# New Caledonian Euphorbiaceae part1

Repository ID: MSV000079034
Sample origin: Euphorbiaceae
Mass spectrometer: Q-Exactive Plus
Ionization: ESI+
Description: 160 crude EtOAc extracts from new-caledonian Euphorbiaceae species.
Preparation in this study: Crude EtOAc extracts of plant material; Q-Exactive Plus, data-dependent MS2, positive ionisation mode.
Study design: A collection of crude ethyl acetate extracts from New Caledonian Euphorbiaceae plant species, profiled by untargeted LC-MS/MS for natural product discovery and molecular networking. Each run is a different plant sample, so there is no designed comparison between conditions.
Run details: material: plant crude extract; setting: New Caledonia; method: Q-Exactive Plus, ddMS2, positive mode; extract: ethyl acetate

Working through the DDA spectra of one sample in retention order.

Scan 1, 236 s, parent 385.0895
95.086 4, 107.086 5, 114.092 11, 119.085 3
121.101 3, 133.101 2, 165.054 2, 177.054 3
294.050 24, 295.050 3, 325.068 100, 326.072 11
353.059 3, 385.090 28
[M+Na]+, C18H18O8, COC(=O)c1cc(O)cc(OC)c1Oc1cc(C)cc(O)c1C(=O)OC, methyl asterrate [level 2].
Annotated peaks: 294.050 C15H11NaO5+• | 325.068 C16H14NaO6+ | 385.090 C18H18NaO8+ (precursor)

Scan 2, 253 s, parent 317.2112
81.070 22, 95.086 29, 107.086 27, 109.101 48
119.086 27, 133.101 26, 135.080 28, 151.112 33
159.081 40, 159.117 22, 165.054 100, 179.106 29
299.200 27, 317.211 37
Best formula C20H28O3 as [M+H]+; not identified further.
Annotated peaks: 81.070 C6H9+ | 95.086 C7H11+ | 107.086 C8H11+ | 109.101 C8H13+ | 119.086 C9H11+ | 135.080 C9H11O+ | 151.112 C10H15O+ | 159.081 C11H11O+ | 165.054 C9H9O3+ | 179.106 C11H15O2+ | 299.200 C20H27O2+ | 317.211 C20H29O3+ (precursor)

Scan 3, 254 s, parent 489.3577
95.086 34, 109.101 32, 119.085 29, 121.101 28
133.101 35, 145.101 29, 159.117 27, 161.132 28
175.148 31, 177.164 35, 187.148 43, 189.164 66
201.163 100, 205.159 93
[M+H]+ of C30H48O5. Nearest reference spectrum euscaphic acid, CC1CCC2(C(=O)O)CCC3(C)C(=CCC4C5(C)CC(O)C(O)C(C)(C)C5CCC43C)C2C1(C)O; the fit is partial, so an isomer is as likely. The spectrum does not separate it from arjunic acid (CC1(C)CCC2(C(=O)O)CCC3(C)C(=CCC4C5(C)CC(O)C(O)C(C)(C)C5CCC43C)C2C1O).
Annotated peaks: 109.101 C8H13+ | 119.085 C9H11+ | 161.132 C12H17+ | 175.148 C13H19+ | 177.164 C13H21+ | 187.148 C14H19+ | 189.164 C14H21+ | 201.163 C15H21+ | 205.159 C14H21O+

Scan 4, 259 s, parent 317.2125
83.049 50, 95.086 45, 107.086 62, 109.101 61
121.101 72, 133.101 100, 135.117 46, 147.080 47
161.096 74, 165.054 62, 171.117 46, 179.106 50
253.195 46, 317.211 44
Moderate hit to 7-hydroxy-1,4a-dimethyl-9-oxo-7-propan-2-yl-2,3,4,4b,5,6,10,10a-octahydrophenanthrene-1-carboxylic acid, CC(C)C1(O)C=C2C(=O)CC3C(C)(C(=O)O)CCCC3(C)C2CC1; C20H30O4 as [M+H-H2O]+. The formula is firmer than the structure. Compound class: Lipids and lipid-like molecules > Prenol lipids.
Annotated peaks: 95.086 C7H11+ | 107.086 C8H11+ | 109.101 C8H13+ | 147.080 C10H11O+ | 161.096 C11H13O+ | 171.117 C13H15+ | 253.195 C19H25+ | 317.211 C20H29O3+ (precursor)

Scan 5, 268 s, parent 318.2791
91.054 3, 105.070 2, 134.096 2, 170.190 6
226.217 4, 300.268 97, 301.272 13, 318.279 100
Tentative: Preussin (C21H35NO, [M+H]+), CCCCCCCCCC1CC(O)C(Cc2ccccc2)N1C, or a close isomer.
Annotated peaks: 91.054 C7H7+ | 105.070 C8H9+ | 134.096 C9H12N+ | 170.190 C11H24N+ | 226.217 C14H28NO+ | 300.268 C21H34N+ | 318.279 C21H36NO+ (precursor)

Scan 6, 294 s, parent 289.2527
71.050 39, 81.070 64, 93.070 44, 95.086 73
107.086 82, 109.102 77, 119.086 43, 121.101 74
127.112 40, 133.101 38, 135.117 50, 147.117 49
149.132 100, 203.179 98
FA 20:3, C20H34O2, [M+H-H2O]+ (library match).
Annotated peaks: 81.070 C6H9+ | 93.070 C7H9+ | 95.086 C7H11+ | 107.086 C8H11+ | 109.102 C8H13+ | 119.086 C9H11+ | 149.132 C11H17+

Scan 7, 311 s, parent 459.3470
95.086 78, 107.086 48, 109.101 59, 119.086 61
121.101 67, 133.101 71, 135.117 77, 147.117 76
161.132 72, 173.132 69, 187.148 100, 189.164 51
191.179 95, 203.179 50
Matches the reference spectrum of Platanic acid. Formula C29H46O4, ion [M+H]+, structure CC(=O)C1CCC2(C(=O)O)CCC3(C)C(CCC4C5(C)CCC(O)C(C)(C)C5CCC43C)C12. (Steroids and steroid derivatives).
Annotated peaks: 95.086 C7H11+ | 107.086 C8H11+ | 109.101 C8H13+ | 119.086 C9H11+ | 161.132 C12H17+ | 173.132 C13H17+ | 187.148 C14H19+ | 189.164 C14H21+ | 191.179 C14H23+ | 203.179 C15H23+

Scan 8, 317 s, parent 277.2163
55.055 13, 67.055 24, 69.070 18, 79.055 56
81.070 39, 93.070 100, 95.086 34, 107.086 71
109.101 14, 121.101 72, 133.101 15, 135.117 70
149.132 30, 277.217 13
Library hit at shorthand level: FA 18:3;O | C18H30O3 | [M+H-H2O]+. The places of the oxygens and of any double bond are not determined.
Annotated peaks: 55.055 C4H7+ | 67.055 C5H7+ | 69.070 C5H9+ | 79.055 C6H7+ | 81.070 C6H9+ | 93.070 C7H9+ | 95.086 C7H11+ | 107.086 C8H11+ | 109.101 C8H13+ | 149.132 C11H17+ | 277.217 C18H29O2+ (precursor)

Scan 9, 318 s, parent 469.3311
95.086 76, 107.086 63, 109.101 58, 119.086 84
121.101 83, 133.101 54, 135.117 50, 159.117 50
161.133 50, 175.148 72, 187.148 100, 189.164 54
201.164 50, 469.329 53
Level 3: C30H44O4 | [M+H]+ | O=C(O)C1(C)CCC2(C)CCC3(C)C(=C2C1)CC(=O)C1C2(C)CCC(=O)C(C)(C)C2CCC13C or isomer.
Annotated peaks: 95.086 C7H11+ | 107.086 C8H11+ | 109.101 C8H13+ | 119.086 C9H11+ | 161.133 C12H17+ | 175.148 C13H19+ | 187.148 C14H19+ | 189.164 C14H21+ | 469.329 C30H45O4+ (precursor)

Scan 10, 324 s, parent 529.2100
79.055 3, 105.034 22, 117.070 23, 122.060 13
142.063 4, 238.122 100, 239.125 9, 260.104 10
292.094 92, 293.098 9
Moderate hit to Asperphenamate, O=C(NC(COC(=O)C(Cc1ccccc1)NC(=O)c1ccccc1)Cc1ccccc1)c1ccccc1; C32H30N2O4 as [M+Na]+. The formula is firmer than the structure. Class: Organic acids and derivatives / Carboxylic acids and derivatives.
Annotated peaks: 105.034 C7H5O+ | 117.070 C9H9+ | 122.060 C7H8NO+ | 238.122 C16H16NO+ | 260.104 C16H15NNaO+ | 292.094 C16H15NNaO3+

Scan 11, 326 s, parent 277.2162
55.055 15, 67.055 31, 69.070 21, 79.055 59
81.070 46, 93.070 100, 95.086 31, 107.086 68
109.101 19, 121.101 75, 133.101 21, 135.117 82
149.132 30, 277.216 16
FA 18:3;O, C18H30O3, [M+H-H2O]+ (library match).
Annotated peaks: 55.055 C4H7+ | 67.055 C5H7+ | 69.070 C5H9+ | 79.055 C6H7+ | 81.070 C6H9+ | 93.070 C7H9+ | 95.086 C7H11+ | 107.086 C8H11+ | 109.101 C8H13+ | 149.132 C11H17+ | 277.216 C18H29O2+ (precursor)

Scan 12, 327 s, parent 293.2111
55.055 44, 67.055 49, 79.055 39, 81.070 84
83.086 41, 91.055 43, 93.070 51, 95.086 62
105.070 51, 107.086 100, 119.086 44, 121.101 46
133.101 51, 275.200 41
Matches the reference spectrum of FA 18:3;O2: C18H30O4, ion [M+H-H2O]+.
Annotated peaks: 55.055 C4H7+ | 67.055 C5H7+ | 79.055 C6H7+ | 81.070 C6H9+ | 83.086 C6H11+ | 91.055 C7H7+ | 93.070 C7H9+ | 95.086 C7H11+ | 105.070 C8H9+ | 107.086 C8H11+ | 119.086 C9H11+ | 275.200 C18H27O2+

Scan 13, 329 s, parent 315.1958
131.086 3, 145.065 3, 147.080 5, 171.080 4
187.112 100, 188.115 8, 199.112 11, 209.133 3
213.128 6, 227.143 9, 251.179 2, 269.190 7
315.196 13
Level 2: 1,4a-dimethyl-9-oxo-7-propan-2-yl-3,4,10,10a-tetrahydro-2H-phenanthrene-1-carboxylic acid | C20H26O3 | [M+H]+ | CC(C)c1ccc2c(c1)C(=O)CC1C(C)(C(=O)O)CCCC21C.
Annotated peaks: 131.086 C10H11+ | 145.065 C10H9O+ | 147.080 C10H11O+ | 171.080 C12H11O+ | 187.112 C13H15O+ | 199.112 C14H15O+ | 209.133 C16H17+ | 213.128 C15H17O+ | 227.143 C16H19O+ | 251.179 C19H23+ | 269.190 C19H25O+ | 315.196 C20H27O3+ (precursor)

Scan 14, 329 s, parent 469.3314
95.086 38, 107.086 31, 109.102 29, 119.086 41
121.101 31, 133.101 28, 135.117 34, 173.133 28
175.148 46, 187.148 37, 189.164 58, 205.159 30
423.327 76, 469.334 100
Level 3: C30H44O4 | [M+H]+ | CC1(C(=O)O)CCC2(C)CCC3(C)C(=C2C1)CC(=O)C1C2(C)CCC(=O)C(C)(C)C2CCC13C or isomer.
Annotated peaks: 95.086 C7H11+ | 107.086 C8H11+ | 109.102 C8H13+ | 119.086 C9H11+ | 173.133 C13H17+ | 175.148 C13H19+ | 187.148 C14H19+ | 189.164 C14H21+ | 423.327 C29H43O2+ | 469.334 C30H45O4+ (precursor)

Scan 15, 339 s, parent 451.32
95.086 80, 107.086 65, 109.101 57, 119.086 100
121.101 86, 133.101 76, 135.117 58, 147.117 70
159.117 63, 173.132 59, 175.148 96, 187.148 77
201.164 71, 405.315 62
Tentative: Dysolenticin B (C30H42O3, [M+H]+), CC(C)=CC1C=C(C2CCC3(C)C4=CCC5C(C)(C)C(=O)CCC5(C)C4CCC23C)C(=O)O1, or a close isomer.
Annotated peaks: 107.086 C8H11+ | 119.086 C9H11+ | 173.132 C13H17+ | 175.148 C13H19+ | 187.148 C14H19+ | 201.164 C15H21+ | 405.315 C29H41O+

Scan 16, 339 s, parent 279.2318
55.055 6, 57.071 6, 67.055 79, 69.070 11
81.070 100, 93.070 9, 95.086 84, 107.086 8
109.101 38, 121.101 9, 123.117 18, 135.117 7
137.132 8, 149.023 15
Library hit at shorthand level: FA 18:2;O | C18H32O3 | [M+H-H2O]+. Compound class: fatty acid.
Annotated peaks: 55.055 C4H7+ | 57.071 C4H9+ | 67.055 C5H7+ | 69.070 C5H9+ | 81.070 C6H9+ | 93.070 C7H9+ | 95.086 C7H11+ | 107.086 C8H11+ | 109.101 C8H13+ | 137.132 C10H17+

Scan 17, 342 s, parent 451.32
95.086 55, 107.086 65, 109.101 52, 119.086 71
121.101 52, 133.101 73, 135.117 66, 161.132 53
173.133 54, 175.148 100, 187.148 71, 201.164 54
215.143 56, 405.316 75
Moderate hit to Dysolenticin B, CC(C)=CC1C=C(C2CCC3(C)C4=CCC5C(C)(C)C(=O)CCC5(C)C4CCC23C)C(=O)O1; C30H42O3 as [M+H]+. The formula is firmer than the structure. Class: Prenol lipids.
Annotated peaks: 107.086 C8H11+ | 119.086 C9H11+ | 161.132 C12H17+ | 173.133 C13H17+ | 175.148 C13H19+ | 187.148 C14H19+ | 201.164 C15H21+ | 405.316 C29H41O+

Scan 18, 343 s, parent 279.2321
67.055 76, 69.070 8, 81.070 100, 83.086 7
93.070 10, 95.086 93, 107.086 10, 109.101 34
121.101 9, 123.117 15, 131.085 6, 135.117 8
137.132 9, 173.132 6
C18H30O2, seen as [M+H]+: FA 18:3. Double-bond position and branching are not determined. Compound class: fatty acid.
Annotated peaks: 67.055 C5H7+ | 69.070 C5H9+ | 81.070 C6H9+ | 83.086 C6H11+ | 93.070 C7H9+ | 95.086 C7H11+ | 107.086 C8H11+ | 109.101 C8H13+ | 131.085 C10H11+ | 137.132 C10H17+

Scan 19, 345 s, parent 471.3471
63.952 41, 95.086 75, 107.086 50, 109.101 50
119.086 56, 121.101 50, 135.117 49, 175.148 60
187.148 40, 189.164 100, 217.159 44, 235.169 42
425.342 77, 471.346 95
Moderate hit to enoxolone, CC1(C(=O)O)CCC2(C)CCC3(C)C(=CC(=O)C4C5(C)CCC(O)C(C)(C)C5CCC43C)C2C1; C30H46O4 as [M+H]+. The formula is firmer than the structure. The spectrum does not separate it from CC1(C(=O)O)CCC2(C)CCC3(C)C(=C2C1)CC(=O)C1C2(C)CCC(O)C(C)(C)C2CCC13C.
Annotated peaks: 95.086 C7H11+ | 107.086 C8H11+ | 109.101 C8H13+ | 119.086 C9H11+ | 175.148 C13H19+ | 187.148 C14H19+ | 189.164 C14H21+ | 217.159 C15H21O+ | 235.169 C15H23O2+ | 425.342 C29H45O2+ | 471.346 C30H47O4+ (precursor)

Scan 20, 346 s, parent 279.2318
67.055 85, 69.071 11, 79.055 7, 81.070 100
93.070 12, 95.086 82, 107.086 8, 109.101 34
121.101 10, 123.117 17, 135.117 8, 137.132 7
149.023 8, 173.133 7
[M+H-H2O]+ of FA 18:2;O, C18H32O3; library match, given at the level the spectrum supports. Belongs to fatty acid.
Annotated peaks: 67.055 C5H7+ | 69.071 C5H9+ | 79.055 C6H7+ | 81.070 C6H9+ | 93.070 C7H9+ | 95.086 C7H11+ | 107.086 C8H11+ | 109.101 C8H13+ | 137.132 C10H17+

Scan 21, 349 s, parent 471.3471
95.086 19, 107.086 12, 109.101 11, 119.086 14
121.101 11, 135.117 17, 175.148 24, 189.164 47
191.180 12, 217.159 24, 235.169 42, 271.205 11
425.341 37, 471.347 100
C30H46O4, seen as [M+H]+. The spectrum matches enoxolone, CC1(C(=O)O)CCC2(C)CCC3(C)C(=CC(=O)C4C5(C)CCC(O)C(C)(C)C5CCC43C)C2C1 (MSI level 2). The isomer CC1(C(=O)O)CCC2(C)CCC3(C)C(=C2C1)CC(=O)C1C2(C)CCC(O)C(C)(C)C2CCC13C fits about as well.
Annotated peaks: 95.086 C7H11+ | 107.086 C8H11+ | 109.101 C8H13+ | 119.086 C9H11+ | 175.148 C13H19+ | 189.164 C14H21+ | 191.180 C14H23+ | 217.159 C15H21O+ | 235.169 C15H23O2+ | 271.205 C19H27O+ | 425.341 C29H45O2+ | 471.347 C30H47O4+ (precursor)

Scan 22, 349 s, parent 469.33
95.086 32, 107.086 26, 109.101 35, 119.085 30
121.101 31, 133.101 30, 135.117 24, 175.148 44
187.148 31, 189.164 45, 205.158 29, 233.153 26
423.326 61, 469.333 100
C30H44O4, [M+H]+: CC1(C(=O)O)CCC2(C)CCC3(C)C(=C2C1)CC(=O)C1C2(C)CCC(=O)C(C)(C)C2CCC13C or an isomer (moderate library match).
Annotated peaks: 95.086 C7H11+ | 107.086 C8H11+ | 109.101 C8H13+ | 119.085 C9H11+ | 175.148 C13H19+ | 187.148 C14H19+ | 189.164 C14H21+ | 423.326 C29H43O2+ | 469.333 C30H45O4+ (precursor)

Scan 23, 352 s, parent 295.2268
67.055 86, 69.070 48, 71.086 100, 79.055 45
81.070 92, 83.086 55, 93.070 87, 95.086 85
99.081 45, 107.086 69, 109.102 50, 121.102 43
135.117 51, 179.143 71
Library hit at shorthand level: FA 18:3;O | C18H30O3 | [M+H]+. (fatty acid).
Annotated peaks: 67.055 C5H7+ | 69.070 C5H9+ | 71.086 C5H11+ | 79.055 C6H7+ | 81.070 C6H9+ | 83.086 C6H11+ | 93.070 C7H9+ | 95.086 C7H11+ | 99.081 C6H11O+ | 107.086 C8H11+ | 109.102 C8H13+ | 179.143 C12H19O+

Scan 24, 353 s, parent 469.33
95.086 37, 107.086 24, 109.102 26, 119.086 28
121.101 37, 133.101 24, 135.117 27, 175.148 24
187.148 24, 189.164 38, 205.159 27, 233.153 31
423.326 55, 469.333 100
C30H44O4, [M+H]+: CC1(C(=O)O)CCC2(C)CCC3(C)C(=C2C1)CC(=O)C1C2(C)CCC(=O)C(C)(C)C2CCC13C or an isomer (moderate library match).
Annotated peaks: 95.086 C7H11+ | 107.086 C8H11+ | 109.102 C8H13+ | 119.086 C9H11+ | 175.148 C13H19+ | 187.148 C14H19+ | 189.164 C14H21+ | 423.326 C29H43O2+ | 469.333 C30H45O4+ (precursor)

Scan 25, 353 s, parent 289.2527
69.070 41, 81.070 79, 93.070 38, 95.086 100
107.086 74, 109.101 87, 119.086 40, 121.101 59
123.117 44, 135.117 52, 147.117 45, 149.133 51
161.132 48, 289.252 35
Lipid FA 20:3 (C20H34O2, [M+H-H2O]+), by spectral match.
Annotated peaks: 69.070 C5H9+ | 81.070 C6H9+ | 93.070 C7H9+ | 95.086 C7H11+ | 107.086 C8H11+ | 109.101 C8H13+ | 119.086 C9H11+ | 149.133 C11H17+ | 161.132 C12H17+ | 289.252 C20H33O+ (precursor)

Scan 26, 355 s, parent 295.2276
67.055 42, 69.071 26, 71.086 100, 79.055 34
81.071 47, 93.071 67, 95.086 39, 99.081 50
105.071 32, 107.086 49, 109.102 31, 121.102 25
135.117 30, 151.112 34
C18H30O3, seen as [M+H]+: FA 18:3;O. The places of the oxygens and of any double bond are not determined.
Annotated peaks: 67.055 C5H7+ | 69.071 C5H9+ | 71.086 C5H11+ | 79.055 C6H7+ | 81.071 C6H9+ | 93.071 C7H9+ | 95.086 C7H11+ | 99.081 C6H11O+ | 105.071 C8H9+ | 107.086 C8H11+ | 109.102 C8H13+ | 151.112 C10H15O+

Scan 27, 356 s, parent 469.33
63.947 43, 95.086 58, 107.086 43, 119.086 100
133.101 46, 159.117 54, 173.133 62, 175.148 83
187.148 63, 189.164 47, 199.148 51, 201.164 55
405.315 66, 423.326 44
Level 3: C30H44O4 | [M+H]+ | CC1(C(=O)O)CCC2(C)CCC3(C)C(=C2C1)CC(=O)C1C2(C)CCC(=O)C(C)(C)C2CCC13C or isomer.
Annotated peaks: 95.086 C7H11+ | 107.086 C8H11+ | 119.086 C9H11+ | 173.133 C13H17+ | 175.148 C13H19+ | 187.148 C14H19+ | 189.164 C14H21+ | 199.148 C15H19+ | 423.326 C29H43O2+

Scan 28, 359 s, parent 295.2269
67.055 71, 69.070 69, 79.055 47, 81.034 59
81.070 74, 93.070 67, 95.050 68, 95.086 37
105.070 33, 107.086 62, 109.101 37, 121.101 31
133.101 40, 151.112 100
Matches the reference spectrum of FA 18:3;O: C18H30O3, ion [M+H]+.
Annotated peaks: 67.055 C5H7+ | 69.070 C5H9+ | 79.055 C6H7+ | 81.034 C5H5O+ | 81.070 C6H9+ | 93.070 C7H9+ | 95.050 C6H7O+ | 95.086 C7H11+ | 105.070 C8H9+ | 107.086 C8H11+ | 109.101 C8H13+ | 151.112 C10H15O+

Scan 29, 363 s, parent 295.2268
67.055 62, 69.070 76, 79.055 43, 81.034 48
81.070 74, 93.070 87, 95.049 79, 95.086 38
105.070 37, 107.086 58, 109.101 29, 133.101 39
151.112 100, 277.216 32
FA 18:3;O, C18H30O3, [M+H]+ (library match). Class: fatty acid.
Annotated peaks: 67.055 C5H7+ | 69.070 C5H9+ | 79.055 C6H7+ | 81.034 C5H5O+ | 81.070 C6H9+ | 93.070 C7H9+ | 95.049 C6H7O+ | 95.086 C7H11+ | 105.070 C8H9+ | 107.086 C8H11+ | 109.101 C8H13+ | 151.112 C10H15O+ | 277.216 C18H29O2+

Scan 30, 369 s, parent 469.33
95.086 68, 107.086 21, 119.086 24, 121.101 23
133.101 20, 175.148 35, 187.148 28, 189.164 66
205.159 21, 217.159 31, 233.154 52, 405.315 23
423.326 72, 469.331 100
[M+H]+ of C30H44O4; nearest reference CC1(C(=O)O)CCC2(C)CCC3(C)C(=C2C1)CC(=O)C1C2(C)CCC(=O)C(C)(C)C2CCC13C, or a close isomer.
Annotated peaks: 95.086 C7H11+ | 107.086 C8H11+ | 119.086 C9H11+ | 175.148 C13H19+ | 189.164 C14H21+ | 205.159 C14H21O+ | 217.159 C15H21O+ | 233.154 C15H21O2+ | 405.315 C29H41O+ | 423.326 C29H43O2+ | 469.331 C30H45O4+ (precursor)

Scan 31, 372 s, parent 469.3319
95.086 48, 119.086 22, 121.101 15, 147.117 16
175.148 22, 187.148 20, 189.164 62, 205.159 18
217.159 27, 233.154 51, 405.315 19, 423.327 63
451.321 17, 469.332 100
C30H44O4, [M+H]+: CC1(C(=O)O)CCC2(C)CCC3(C)C(=C2C1)CC(=O)C1C2(C)CCC(=O)C(C)(C)C2CCC13C or an isomer (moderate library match).
Annotated peaks: 95.086 C7H11+ | 119.086 C9H11+ | 175.148 C13H19+ | 189.164 C14H21+ | 205.159 C14H21O+ | 217.159 C15H21O+ | 233.154 C15H21O2+ | 405.315 C29H41O+ | 423.327 C29H43O2+ | 451.321 C30H43O3+ | 469.332 C30H45O4+ (precursor)

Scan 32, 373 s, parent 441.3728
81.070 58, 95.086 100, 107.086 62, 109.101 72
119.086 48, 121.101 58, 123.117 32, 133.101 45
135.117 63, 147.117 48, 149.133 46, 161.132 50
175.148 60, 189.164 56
22-Hydoxy-2-hopen-1-one, C30H48O2, [M+H]+, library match (level 2). SMILES CC(C)(O)C1CCC2(C)C1CCC1(C)C2CCC2C3(C)C(=O)C=CC(C)(C)C3CCC21C.
Annotated peaks: 81.070 C6H9+ | 95.086 C7H11+ | 107.086 C8H11+ | 109.101 C8H13+ | 119.086 C9H11+ | 149.133 C11H17+ | 161.132 C12H17+ | 175.148 C13H19+ | 189.164 C14H21+

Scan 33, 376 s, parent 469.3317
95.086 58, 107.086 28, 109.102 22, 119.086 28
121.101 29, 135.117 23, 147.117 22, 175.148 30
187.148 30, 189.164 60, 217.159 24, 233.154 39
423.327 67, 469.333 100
[M+H]+ of C30H44O4; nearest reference CC1(C(=O)O)CCC2(C)CCC3(C)C(=C2C1)CC(=O)C1C2(C)CCC(=O)C(C)(C)C2CCC13C, or a close isomer.
Annotated peaks: 95.086 C7H11+ | 107.086 C8H11+ | 119.086 C9H11+ | 175.148 C13H19+ | 189.164 C14H21+ | 217.159 C15H21O+ | 233.154 C15H21O2+ | 423.327 C29H43O2+ | 469.333 C30H45O4+ (precursor)
